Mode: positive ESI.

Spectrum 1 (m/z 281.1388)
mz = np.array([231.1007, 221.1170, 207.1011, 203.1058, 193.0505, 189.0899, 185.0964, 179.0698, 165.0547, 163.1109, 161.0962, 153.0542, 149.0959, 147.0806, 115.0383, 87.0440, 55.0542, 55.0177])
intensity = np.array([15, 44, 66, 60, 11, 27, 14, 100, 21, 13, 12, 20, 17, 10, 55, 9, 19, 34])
label = ["C14H15O3+ (loss of CH6O2)", "C13H17O3+ (loss of C2H4O2)", "C12H15O3+ (loss of C3H6O2)", "C13H15O2+ (loss of C2H6O3)", "", "C12H13O2+ (loss of C3H8O3)", "C13H13O+ (loss of C2H8O4)", "C10H11O3+", "C9H9O3+", "C11H15O+", "C11H13O+", "C8H9O3+", "C10H13O+", "C10H11O+", "C5H7O3+", "C4H7O2+", "C4H7+", "C3H3O+"]
Annotation?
The ion is C15H21O5+. (p = 0.99).

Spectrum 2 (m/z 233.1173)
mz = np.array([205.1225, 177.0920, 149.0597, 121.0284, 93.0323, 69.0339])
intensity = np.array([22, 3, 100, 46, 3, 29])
label = ["C13H17O2+ (loss of CO)", "", "C9H9O2+ (loss of C5H8O)", "C7H5O2+", "", "C4H5O+"]
What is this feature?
The ion is C14H17O3+. (p = 1.00).

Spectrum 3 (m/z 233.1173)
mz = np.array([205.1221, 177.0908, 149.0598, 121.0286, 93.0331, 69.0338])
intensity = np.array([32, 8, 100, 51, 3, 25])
label = ["C13H17O2+ (loss of CO)", "C11H13O2+ (loss of C3H4O)", "C9H9O2+ (loss of C5H8O)", "C7H5O2+", "", "C4H5O+"]
What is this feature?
The ion is C14H17O3+. (p = 1.00).

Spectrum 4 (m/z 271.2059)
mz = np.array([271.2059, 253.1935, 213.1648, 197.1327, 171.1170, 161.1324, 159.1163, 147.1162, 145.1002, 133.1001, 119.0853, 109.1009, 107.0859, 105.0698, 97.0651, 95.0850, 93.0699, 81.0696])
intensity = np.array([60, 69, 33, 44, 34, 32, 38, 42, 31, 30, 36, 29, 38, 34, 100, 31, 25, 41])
label = ["C19H27O+ precursor", "", "", "C15H17+ (loss of C4H10O)", "C13H15+", "C12H17+", "C12H15+", "C11H15+", "C11H13+", "C10H13+", "C9H11+", "C8H13+", "C8H11+", "C8H9+", "C6H9O+", "C7H11+", "C7H9+", "C6H9+"]
What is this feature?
The ion is C19H27O+. (p = 1.00).
Possible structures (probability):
- Dehydroepiandrosterone, CC12CCC3C(CC=C4CC(O)CCC43C)C1CCC2=O as [M+H-H2O]+: 0.30
- CC12CCCC=C1CCC1C2=CCC2(C)C(=O)CCC12 as [M+H]+: 0.07
- CC12CCC3C(C(O)C=C4CCCCC43C)C1CCC2=O as [M+H-H2O]+: 0.05
- CC12CCC3C(CC=C4CCCC(O)C43C)C1CCC2=O as [M+H-H2O]+: 0.04
- CC12CCC3C(CC=C4CCC(O)CC43C)C1CCC2=O as [M+H-H2O]+: 0.03
- none of these: 0.51

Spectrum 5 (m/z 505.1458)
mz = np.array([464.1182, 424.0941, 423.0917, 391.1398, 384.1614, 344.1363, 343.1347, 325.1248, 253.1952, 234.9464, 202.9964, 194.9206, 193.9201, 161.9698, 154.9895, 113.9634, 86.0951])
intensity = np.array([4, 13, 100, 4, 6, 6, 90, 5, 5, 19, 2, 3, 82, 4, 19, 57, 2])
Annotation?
Unassigned.

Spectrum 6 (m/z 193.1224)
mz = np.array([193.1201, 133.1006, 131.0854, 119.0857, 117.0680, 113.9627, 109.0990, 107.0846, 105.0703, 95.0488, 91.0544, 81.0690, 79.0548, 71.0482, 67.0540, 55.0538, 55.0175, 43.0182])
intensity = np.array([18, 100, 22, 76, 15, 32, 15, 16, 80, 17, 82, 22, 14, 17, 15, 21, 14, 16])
label = ["C12H17O2+ precursor", "C10H13+ (loss of C2H4O2)", "C10H11+ (loss of C2H6O2)", "C9H11+ (loss of C3H6O2)", "", "", "", "C8H11+ (loss of C4H6O2)", "C8H9+ (loss of C4H8O2)", "C6H7O+ (loss of C6H10O)", "C7H7+", "C6H9+", "C6H7+", "C4H7O+", "C5H7+", "C4H7+", "C3H3O+", "C2H3O+"]
Best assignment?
The ion is C12H17O2+. (p = 1.00).

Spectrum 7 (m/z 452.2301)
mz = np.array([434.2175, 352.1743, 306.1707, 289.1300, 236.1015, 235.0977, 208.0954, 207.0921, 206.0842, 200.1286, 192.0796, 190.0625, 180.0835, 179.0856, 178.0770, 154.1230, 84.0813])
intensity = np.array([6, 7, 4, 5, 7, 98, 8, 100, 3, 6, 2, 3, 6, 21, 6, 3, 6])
label = ["C24H28N5O3+ (loss of H2O)", "", "C18H20N5+", "", "", "C14H11N4+ (*Cc1ccc(-c2ccccc2-c2nn[nH]n2)cc1)", "", "C14H11N2+", "", "C10H18NO3+", "", "", "", "C14H11+", "", "C9H16NO+", "C5H10N+"]
Which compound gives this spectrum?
Putatively Valeryl-4-hydroxyvalsartan (C24H29N5O4, [M+H]+): CC(O)CCC(=O)N(Cc1ccc(-c2ccccc2-c2nn[nH]n2)cc1)C(C(=O)O)C(C)C.

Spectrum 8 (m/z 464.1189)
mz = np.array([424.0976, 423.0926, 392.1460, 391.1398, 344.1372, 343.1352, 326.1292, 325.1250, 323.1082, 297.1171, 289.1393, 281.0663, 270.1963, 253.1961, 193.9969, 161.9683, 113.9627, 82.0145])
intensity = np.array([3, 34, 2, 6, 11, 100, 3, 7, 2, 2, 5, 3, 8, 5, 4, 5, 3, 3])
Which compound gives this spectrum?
Not annotated.

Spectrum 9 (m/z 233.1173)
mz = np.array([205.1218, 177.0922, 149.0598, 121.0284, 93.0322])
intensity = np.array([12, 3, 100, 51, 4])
label = ["C13H17O2+ (loss of CO)", "", "C9H9O2+ (loss of C5H8O)", "C7H5O2+", ""]
Best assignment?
The ion is C14H17O3+. (p = 1.00).

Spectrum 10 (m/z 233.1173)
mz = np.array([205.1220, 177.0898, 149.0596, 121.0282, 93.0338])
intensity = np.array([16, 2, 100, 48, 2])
label = ["C13H17O2+ (loss of CO)", "", "C9H9O2+ (loss of C5H8O)", "C7H5O2+", ""]
Which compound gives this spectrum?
The ion is C14H17O3+. (p = 1.00).

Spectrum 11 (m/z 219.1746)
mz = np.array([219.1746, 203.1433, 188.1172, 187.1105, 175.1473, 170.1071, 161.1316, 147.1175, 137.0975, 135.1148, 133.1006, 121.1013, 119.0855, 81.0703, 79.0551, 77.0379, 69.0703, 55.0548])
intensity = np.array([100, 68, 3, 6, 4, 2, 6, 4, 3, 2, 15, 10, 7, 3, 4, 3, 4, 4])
label = ["C15H23O+ precursor", "C14H19O+ (loss of CH4)", "", "", "C13H19+ (loss of C2H4O)", "", "C12H17+ (loss of C3H6O)", "C11H15+ (loss of C4H8O)", "", "", "C10H13+ (loss of C5H10O)", "C9H13+ (loss of C6H10O)", "C9H11+", "C6H9+", "C6H7+", "C6H5+", "C5H9+", "C4H7+"]
Annotation?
The ion is C15H23O+. Likely class: Benzene and substituted derivatives. (p = 1.00).

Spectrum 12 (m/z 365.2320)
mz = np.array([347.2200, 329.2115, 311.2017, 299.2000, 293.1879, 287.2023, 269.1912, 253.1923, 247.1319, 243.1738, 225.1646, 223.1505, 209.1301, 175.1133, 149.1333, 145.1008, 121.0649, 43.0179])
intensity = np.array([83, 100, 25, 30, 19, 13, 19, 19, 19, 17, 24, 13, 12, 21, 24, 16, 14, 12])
label = ["C21H31O4+ (loss of H2O)", "C21H29O3+ (loss of 2 H2O)", "", "C20H27O2+ (loss of CH6O3)", "", "", "", "", "C15H19O3+", "C17H23O+", "", "", "", "", "C11H17+", "C11H13+", "C8H9O+", "C2H3O+"]
Identity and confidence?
The ion is C21H33O5+. (p = 1.00).
Possible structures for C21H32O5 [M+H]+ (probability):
- Tetrahydrocortisone, CC12CCC(O)CC1CCC1C2C(=O)CC2(C)C1CCC2(O)C(=O)CO: 0.28
- 20alpha-Dihydrocortisol, CC12CCC(=O)C=C1CCC1C2C(O)CC2(C)C1CCC2(O)C(O)CO: 0.14
- none of these: 0.58

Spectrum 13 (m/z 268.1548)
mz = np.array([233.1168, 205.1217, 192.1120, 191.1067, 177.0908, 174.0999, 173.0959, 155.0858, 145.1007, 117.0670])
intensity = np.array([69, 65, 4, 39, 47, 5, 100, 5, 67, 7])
label = ["C14H17O3+ (loss of H2O + NH3)", "C13H17O2+ (loss of CH5NO2)", "", "C12H15O2+ (loss of C2H7NO2)", "C11H13O2+ (loss of C3H9NO2)", "", "C12H13O+ (loss of C2H9NO3)", "C12H11+", "C11H13+", ""]
Identity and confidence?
Likely formula C14H18O4 ([M+NH4]+, ion C14H22NO4+). (p = 0.97).
Possible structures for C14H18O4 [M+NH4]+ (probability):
- COC(=O)C(C)c1ccc(CC(C)C(=O)O)cc1 (in silico): 0.17
- none of these: 0.83

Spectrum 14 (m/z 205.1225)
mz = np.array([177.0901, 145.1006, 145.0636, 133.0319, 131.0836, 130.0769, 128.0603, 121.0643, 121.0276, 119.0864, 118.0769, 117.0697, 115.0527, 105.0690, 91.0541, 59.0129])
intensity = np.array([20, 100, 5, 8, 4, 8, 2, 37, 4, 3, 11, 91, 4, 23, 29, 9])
label = ["C11H13O2+ (loss of C2H4)", "C11H13+ (loss of C2H4O2)", "C10H9O+ (loss of C3H8O)", "", "", "", "", "C8H9O+ (loss of C5H8O)", "", "", "C9H10+•", "C9H9+ (loss of C4H8O2)", "", "C8H9+", "C7H7+", "C2H3O2+"]
What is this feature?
The ion is C13H17O2+. (p = 0.99).

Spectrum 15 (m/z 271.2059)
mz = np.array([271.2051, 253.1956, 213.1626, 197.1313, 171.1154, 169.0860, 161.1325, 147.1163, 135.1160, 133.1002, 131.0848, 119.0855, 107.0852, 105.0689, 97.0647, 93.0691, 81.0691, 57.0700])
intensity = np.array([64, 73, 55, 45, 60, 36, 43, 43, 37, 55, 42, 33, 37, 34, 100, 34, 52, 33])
label = ["C19H27O+ precursor", "C19H25+ (loss of H2O)", "C16H21+ (loss of C3H6O)", "C15H17+ (loss of C4H10O)", "", "", "C12H17+", "C11H15+", "C10H15+", "C10H13+", "C10H11+", "C9H11+", "C8H11+", "C8H9+", "C6H9O+", "C7H9+", "C6H9+", "C4H9+"]
What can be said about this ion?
The ion is C19H27O+. Likely class: Steroids and steroid derivatives. (p = 1.00).
Possible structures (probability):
- Dehydroepiandrosterone, CC12CCC3C(CC=C4CC(O)CCC43C)C1CCC2=O as [M+H-H2O]+: 0.30
- CC12CCCC=C1CCC1C2=CCC2(C)C(=O)CCC12 as [M+H]+: 0.07
- CC12CCC3C(C(O)C=C4CCCCC43C)C1CCC2=O as [M+H-H2O]+: 0.05
- CC12CCC3C(CC=C4CCCC(O)C43C)C1CCC2=O as [M+H-H2O]+: 0.04
- CC12CCC3C(CC=C4CCC(O)CC43C)C1CCC2=O as [M+H-H2O]+: 0.03
- none of these: 0.51

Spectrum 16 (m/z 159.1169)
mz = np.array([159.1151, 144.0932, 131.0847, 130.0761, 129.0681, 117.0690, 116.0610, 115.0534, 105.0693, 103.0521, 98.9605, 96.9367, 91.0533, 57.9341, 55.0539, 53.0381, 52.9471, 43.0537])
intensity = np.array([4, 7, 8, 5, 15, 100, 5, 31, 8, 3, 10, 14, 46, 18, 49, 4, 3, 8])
label = ["C12H15+ precursor", "", "C10H11+ (loss of C2H4)", "", "", "C9H9+ (loss of C3H6)", "", "C9H7+ (loss of C3H8)", "C8H9+ (loss of C4H6)", "", "", "", "C7H7+ (loss of C5H8)", "", "C4H7+", "C4H5+", "", "C3H7+"]
What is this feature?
The ion is C12H15+. (p = 0.99).

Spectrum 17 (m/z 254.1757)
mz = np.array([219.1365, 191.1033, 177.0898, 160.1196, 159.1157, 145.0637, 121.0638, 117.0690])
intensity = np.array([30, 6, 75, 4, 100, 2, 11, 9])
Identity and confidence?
No annotation.

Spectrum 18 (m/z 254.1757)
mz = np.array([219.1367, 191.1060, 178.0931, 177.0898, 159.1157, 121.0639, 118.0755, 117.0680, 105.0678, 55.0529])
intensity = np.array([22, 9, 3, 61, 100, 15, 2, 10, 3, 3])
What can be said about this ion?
Unassigned.

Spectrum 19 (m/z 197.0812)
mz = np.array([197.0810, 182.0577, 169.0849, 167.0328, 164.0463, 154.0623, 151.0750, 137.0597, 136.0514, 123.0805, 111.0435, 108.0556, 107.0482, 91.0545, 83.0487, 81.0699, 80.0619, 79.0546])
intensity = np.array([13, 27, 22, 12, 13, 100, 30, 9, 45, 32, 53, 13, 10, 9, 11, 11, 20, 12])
label = ["C10H13O4+ precursor", "C9H10O4+•", "C9H13O3+ (loss of CO)", "C8H7O4+ (loss of C2H6)", "C9H8O3+•", "C8H10O3+•", "C9H11O2+ (loss of CH2O2)", "C8H9O2+ (loss of C2H4O2)", "C8H8O2+•", "C8H11O+ (loss of C2H2O3)", "C6H7O2+ (loss of C4H6O2)", "", "C7H7O+ (loss of C3H6O3)", "C7H7+", "C5H7O+", "C6H9+", "", "C6H7+"]
What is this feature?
Likely formula C10H12O4 ([M+H]+, ion C10H13O4+). (p = 0.98).
Possible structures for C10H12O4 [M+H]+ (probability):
- 2,6-dimethoxy-3,5-dimethylcyclohexa-2,5-diene-1,4-dione, COC1=C(C)C(=O)C(C)=C(OC)C1=O: 0.07
- 4,5-dimethoxy-3,6-dimethylcyclohexa-3,5-diene-1,2-dione, COC1=C(C)C(=O)C(=O)C(C)=C1OC: 0.04
- none of these: 0.89

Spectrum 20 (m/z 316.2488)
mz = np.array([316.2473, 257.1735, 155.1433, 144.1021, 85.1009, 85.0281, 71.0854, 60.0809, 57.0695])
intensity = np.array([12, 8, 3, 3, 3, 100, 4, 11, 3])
label = ["C17H34NO4+ precursor", "C14H25O4+ (loss of C3H9N)", "C10H19O+", "C7H14NO2+", "C6H13+", "C4H5O2+", "C5H11+", "C3H10N+", "C4H9+"]
Identity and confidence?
Lipid CAR 10:0 (C17H33NO4, [M+H]+), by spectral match. Branching and the place of the chain on the backbone are not determined.

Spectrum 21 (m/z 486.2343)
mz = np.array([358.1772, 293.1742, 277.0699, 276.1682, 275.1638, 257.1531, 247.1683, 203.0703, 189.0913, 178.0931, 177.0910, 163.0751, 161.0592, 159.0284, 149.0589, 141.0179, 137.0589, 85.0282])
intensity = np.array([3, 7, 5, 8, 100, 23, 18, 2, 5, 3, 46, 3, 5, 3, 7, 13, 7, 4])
label = ["", "C17H25O4+", "", "", "C17H23O3+", "C17H21O2+", "C16H23O2+", "", "C12H13O2+", "", "C11H13O2+", "", "C10H9O2+", "", "C9H9O2+", "C6H5O4+", "C8H9O2+", "C4H5O2+"]
Identity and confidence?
Likely formula C23H32O10 ([M+NH4]+, ion C23H36NO10+). (p = 0.98).

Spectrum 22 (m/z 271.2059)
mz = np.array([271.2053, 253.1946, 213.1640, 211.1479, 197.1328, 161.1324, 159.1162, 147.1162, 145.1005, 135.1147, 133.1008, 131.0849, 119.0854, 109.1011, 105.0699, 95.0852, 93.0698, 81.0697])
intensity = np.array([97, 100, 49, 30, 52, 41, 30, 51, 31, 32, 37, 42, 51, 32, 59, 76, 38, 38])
label = ["C19H27O+ precursor", "C19H25+ (loss of H2O)", "C16H21+ (loss of C3H6O)", "C16H19+ (loss of C3H8O)", "C15H17+ (loss of C4H10O)", "C12H17+", "C12H15+", "C11H15+", "C11H13+", "", "C10H13+", "C10H11+", "C9H11+", "C8H13+", "C8H9+", "C7H11+", "C7H9+", "C6H9+"]
Annotation?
The ion is C19H27O+. (p = 1.00).

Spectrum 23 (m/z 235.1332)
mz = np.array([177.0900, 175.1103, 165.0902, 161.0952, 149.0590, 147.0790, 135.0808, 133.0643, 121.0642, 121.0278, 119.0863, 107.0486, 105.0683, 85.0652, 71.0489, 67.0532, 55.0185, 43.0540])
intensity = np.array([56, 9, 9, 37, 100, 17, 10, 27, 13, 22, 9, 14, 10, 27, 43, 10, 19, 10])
label = ["C11H13O2+ (loss of C3H6O)", "", "C10H13O2+ (loss of C4H6O)", "C11H13O+ (loss of C3H6O2)", "C9H9O2+ (loss of C5H10O)", "", "C9H11O+", "C9H9O+", "C8H9O+", "C7H5O2+", "C9H11+", "C7H7O+", "", "C5H9O+", "C4H7O+", "C5H7+", "C3H3O+", "C3H7+"]
What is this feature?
The ion is C14H19O3+. (p = 0.99).

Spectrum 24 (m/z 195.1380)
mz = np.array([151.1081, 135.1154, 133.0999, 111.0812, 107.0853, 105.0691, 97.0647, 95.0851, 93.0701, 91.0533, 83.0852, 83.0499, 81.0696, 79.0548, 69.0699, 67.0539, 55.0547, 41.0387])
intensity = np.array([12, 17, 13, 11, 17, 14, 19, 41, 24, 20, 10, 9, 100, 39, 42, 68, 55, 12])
label = ["", "", "", "C7H11O+ (loss of C5H8O)", "C8H11+ (loss of C4H8O2)", "C8H9+ (loss of C4H10O2)", "C6H9O+ (loss of C6H10O)", "C7H11+", "C7H9+", "C7H7+", "C6H11+", "C5H7O+", "C6H9+", "C6H7+", "C5H9+", "C5H7+", "C4H7+", "C3H5+"]
Which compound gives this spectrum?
The ion is C12H19O2+. (p = 1.00).

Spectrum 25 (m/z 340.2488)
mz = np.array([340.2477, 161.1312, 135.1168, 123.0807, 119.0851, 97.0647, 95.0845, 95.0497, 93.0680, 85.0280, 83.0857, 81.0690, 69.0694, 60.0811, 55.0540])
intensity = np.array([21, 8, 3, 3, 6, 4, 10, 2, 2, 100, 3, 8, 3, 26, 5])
label = ["C19H34NO4+ precursor", "", "", "", "C9H11+", "", "C7H11+", "", "", "C4H5O2+", "", "C6H9+", "", "C3H10N+", "C4H7+"]
What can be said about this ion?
Level 3: CAR 12:2 | C19H33NO4 | [M+H]+. Double-bond position and branching are not determined.

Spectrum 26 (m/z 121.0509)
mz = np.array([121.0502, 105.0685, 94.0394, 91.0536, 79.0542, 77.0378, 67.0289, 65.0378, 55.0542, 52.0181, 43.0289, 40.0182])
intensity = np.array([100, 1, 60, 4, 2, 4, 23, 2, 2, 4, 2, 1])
label = ["C5H5N4+ precursor", "", "C4H4N3+ (loss of HCN)", "", "", "", "C3H3N2+ (loss of C2H2N2)", "", "", "C3H2N+ (loss of C2H3N3)", "", "C2H2N+ (loss of C3H3N3)"]
Which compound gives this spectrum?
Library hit: Purine; C5H4N4; [M+H]+; c1ncc2nc[nH]c2n1.

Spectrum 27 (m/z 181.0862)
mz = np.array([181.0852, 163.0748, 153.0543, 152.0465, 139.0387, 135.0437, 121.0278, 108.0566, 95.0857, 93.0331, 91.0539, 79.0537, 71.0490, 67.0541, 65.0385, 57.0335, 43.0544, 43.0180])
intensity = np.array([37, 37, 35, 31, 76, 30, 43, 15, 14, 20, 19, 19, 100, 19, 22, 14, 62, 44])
label = ["C10H13O3+ precursor", "C10H11O2+ (loss of H2O)", "C8H9O3+ (loss of C2H4)", "C8H8O3+•", "C7H7O3+ (loss of C3H6)", "C8H7O2+ (loss of C2H6O)", "C7H5O2+ (loss of C3H8O)", "C7H8O+•", "C7H11+ (loss of C3H2O3)", "C6H5O+ (loss of C4H8O2)", "C7H7+ (loss of C3H6O3)", "C6H7+", "C4H7O+", "C5H7+", "C5H5+", "C3H5O+", "C3H7+", "C2H3O+"]
What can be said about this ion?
The ion is C10H13O3+. May be an in-source fragment. (p = 1.00).

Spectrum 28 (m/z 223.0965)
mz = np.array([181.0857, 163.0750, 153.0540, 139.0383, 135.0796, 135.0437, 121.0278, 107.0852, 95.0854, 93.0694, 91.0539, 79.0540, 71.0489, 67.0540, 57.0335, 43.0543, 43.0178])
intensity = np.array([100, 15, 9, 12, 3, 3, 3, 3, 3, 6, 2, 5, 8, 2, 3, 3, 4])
label = ["C10H13O3+ (loss of C2H2O)", "C10H11O2+ (loss of C2H4O2)", "C8H9O3+ (loss of C4H6O)", "C7H7O3+ (loss of C5H8O)", "", "", "", "", "", "C7H9+", "", "C6H7+", "C4H7O+", "", "", "", ""]
What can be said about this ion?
The ion is C12H15O4+. (p = 1.00).

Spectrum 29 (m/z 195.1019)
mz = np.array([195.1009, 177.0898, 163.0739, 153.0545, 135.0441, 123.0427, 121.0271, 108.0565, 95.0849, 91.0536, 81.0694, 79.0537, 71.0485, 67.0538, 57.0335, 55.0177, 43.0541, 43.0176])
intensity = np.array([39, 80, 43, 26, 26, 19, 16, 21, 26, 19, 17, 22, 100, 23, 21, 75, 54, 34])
label = ["C11H15O3+ precursor", "C11H13O2+ (loss of H2O)", "", "C8H9O3+ (loss of C3H6)", "C8H7O2+ (loss of C3H8O)", "", "", "C7H8O+•", "C7H11+", "C7H7+", "C6H9+", "C6H7+", "C4H7O+", "C5H7+", "C3H5O+", "C3H3O+", "C3H7+", "C2H3O+"]
What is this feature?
The ion is C11H15O3+. (p = 1.00).

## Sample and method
Species: Homo sapiens
Acquired on: 6545 Q-TOF LC/MS
This injection: dose: 50 uL injection
Title: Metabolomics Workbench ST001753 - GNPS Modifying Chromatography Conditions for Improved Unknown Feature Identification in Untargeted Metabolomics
